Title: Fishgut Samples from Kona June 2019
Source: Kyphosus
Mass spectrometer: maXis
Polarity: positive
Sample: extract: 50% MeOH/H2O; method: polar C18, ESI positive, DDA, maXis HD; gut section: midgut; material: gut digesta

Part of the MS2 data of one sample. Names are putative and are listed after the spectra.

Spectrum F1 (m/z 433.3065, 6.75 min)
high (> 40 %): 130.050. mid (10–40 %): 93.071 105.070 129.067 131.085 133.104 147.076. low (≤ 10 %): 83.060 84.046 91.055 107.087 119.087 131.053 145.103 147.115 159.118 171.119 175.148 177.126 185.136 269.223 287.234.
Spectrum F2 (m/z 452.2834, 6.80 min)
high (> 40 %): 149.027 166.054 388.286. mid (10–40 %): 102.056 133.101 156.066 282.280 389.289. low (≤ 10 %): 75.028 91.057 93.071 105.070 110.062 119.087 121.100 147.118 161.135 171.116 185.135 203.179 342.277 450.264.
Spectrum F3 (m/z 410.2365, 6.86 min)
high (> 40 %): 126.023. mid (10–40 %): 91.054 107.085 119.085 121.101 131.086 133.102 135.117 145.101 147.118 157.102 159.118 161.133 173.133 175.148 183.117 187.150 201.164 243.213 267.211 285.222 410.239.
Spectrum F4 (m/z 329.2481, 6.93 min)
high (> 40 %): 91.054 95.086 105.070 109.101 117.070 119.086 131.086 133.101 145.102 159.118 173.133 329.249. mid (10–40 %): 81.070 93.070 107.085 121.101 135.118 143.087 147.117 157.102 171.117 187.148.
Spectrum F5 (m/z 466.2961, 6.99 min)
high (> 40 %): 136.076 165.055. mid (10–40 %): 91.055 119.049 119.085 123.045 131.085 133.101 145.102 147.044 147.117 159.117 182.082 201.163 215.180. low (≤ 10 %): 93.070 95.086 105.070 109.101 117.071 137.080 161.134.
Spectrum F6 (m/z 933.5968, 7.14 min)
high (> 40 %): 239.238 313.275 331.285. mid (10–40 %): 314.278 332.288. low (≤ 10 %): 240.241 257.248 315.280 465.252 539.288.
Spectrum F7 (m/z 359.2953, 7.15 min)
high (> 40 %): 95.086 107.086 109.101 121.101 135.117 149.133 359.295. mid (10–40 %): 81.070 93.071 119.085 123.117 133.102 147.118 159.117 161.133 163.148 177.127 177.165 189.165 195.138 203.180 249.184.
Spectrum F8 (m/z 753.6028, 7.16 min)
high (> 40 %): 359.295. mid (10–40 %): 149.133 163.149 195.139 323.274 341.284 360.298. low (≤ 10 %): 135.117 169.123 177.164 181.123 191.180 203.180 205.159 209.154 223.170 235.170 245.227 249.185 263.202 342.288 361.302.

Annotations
F1 (433.3065): FA 20:4 amide of glutamine, C25H40N2O4, [M+H]+ (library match). Double-bond position and branching are not determined. Class: N-acyl amide.
Peak assignments: 287.234 C15H31N2O3+ | 269.223 C15H29N2O2+ | 175.148 C13H19+ | 130.050 C5H8NO3+ | 107.087 C8H11+ | 105.070 C8H9+ | 93.071 C7H9+ | 91.055 C7H7+ | 83.060 C4H7N2+
F2 (452.2834): Likely formula C25H41NO4S ([M+H]+, ion C25H42NO4S+). Class: Carboxylic acids and derivatives. Estimated probability 0.97.
Peak assignments: 388.286 C24H38NO3+ (loss of CH4OS) | 282.280 C18H36NO+ | 203.179 C15H23+ | 166.054 C5H12NO3S+ | 156.066 C7H10NO3+ | 149.027 C5H9O3S+ | 147.118 C11H15+ | 133.101 C10H13+ | 105.070 C8H9+ | 102.056 C4H8NO2+ | 93.071 C7H9+ | 91.057 C4H11S+
F3 (410.2365): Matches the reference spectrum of FA 20:5 amide of taurine: C22H35NO4S, ion [M+H]+. (N-acyl amide).
Peak assignments: 410.239 C22H36NO4S+ (precursor) | 285.222 C20H29O+ | 267.211 C20H27+ | 243.213 C18H27+ | 201.164 C15H21+ | 183.117 C14H15+ | 175.148 C13H19+ | 173.133 C13H17+ | 161.133 C12H17+ | 159.118 C12H15+ | 157.102 C12H13+ | 147.118 C11H15+ | 145.101 C11H13+ | 135.117 C10H15+ | 133.102 C10H13+ | 131.086 C10H11+ | 126.023 C2H8NO3S+ | 121.101 C9H13+ | 119.085 C9H11+ | 107.085 C8H11+ | 91.054 C7H7+
F4 (329.2481): Ion formula C22H33O2+; adduct and structure open. Estimated probability 1.00.
Peak assignments: 329.249 C22H33O2+ (precursor) | 187.148 C14H19+ | 173.133 C13H17+ | 171.117 C13H15+ | 159.118 C12H15+ | 157.102 C12H13+ | 147.117 C11H15+ | 145.102 C11H13+ | 143.087 C11H11+ | 135.118 C10H15+ | 133.101 C10H13+ | 131.086 C10H11+ | 121.101 C9H13+ | 119.086 C9H11+ | 117.070 C9H9+ | 109.101 C8H13+ | 107.085 C8H11+ | 105.070 C8H9+ | 95.086 C7H11+ | 93.070 C7H9+ | 91.054 C7H7+ | 81.070 C6H9+
F5 (466.2961): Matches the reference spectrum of FA 20:5 amide of tyrosine: C29H39NO4, ion [M+H]+. (N-acyl amide).
Peak assignments: 201.163 C15H21+ | 182.082 C9H12NO3+ | 165.055 C9H9O3+ | 159.117 C12H15+ | 147.117 C11H15+ | 147.044 C9H7O2+ | 145.102 C11H13+ | 136.076 C8H10NO+ | 133.101 C10H13+ | 131.085 C10H11+ | 123.045 C7H7O2+ | 119.085 C9H11+ | 119.049 C8H7O+ | 117.071 C9H9+ | 105.070 C8H9+ | 95.086 C7H11+ | 93.070 C7H9+ | 91.055 C7H7+
F6 (933.5968): Unassigned.
F7 (359.2953): Ion formula C24H39O2+; adduct and structure open. Class: Steroids and steroid derivatives.
Peak assignments: 359.295 C24H39O2+ (precursor) | 203.180 C15H23+ | 195.138 C12H19O2+ | 189.165 C14H21+ | 177.165 C13H21+ | 177.127 C12H17O+ | 163.148 C12H19+ | 161.133 C12H17+ | 159.117 C12H15+ | 149.133 C11H17+ | 147.118 C11H15+ | 135.117 C10H15+ | 133.102 C10H13+ | 123.117 C9H15+ | 121.101 C9H13+ | 119.085 C9H11+ | 109.101 C8H13+ | 107.086 C8H11+ | 95.086 C7H11+ | 93.071 C7H9+ | 81.070 C6H9+
F8 (753.6028): Ion formula C48H81O6+; adduct and structure open. Class: Steroids and steroid derivatives.
Peak assignments: 359.295 C24H39O2+ | 341.284 C24H37O+ | 323.274 C24H35+ | 263.202 C17H27O2+ | 249.185 C16H25O2+ | 245.227 C18H29+ | 235.170 C15H23O2+ | 223.170 C14H23O2+ | 209.154 C13H21O2+ | 205.159 C14H21O+ | 195.139 C12H19O2+ | 177.164 C13H21+ | 163.149 C12H19+ | 149.133 C11H17+ | 135.117 C10H15+
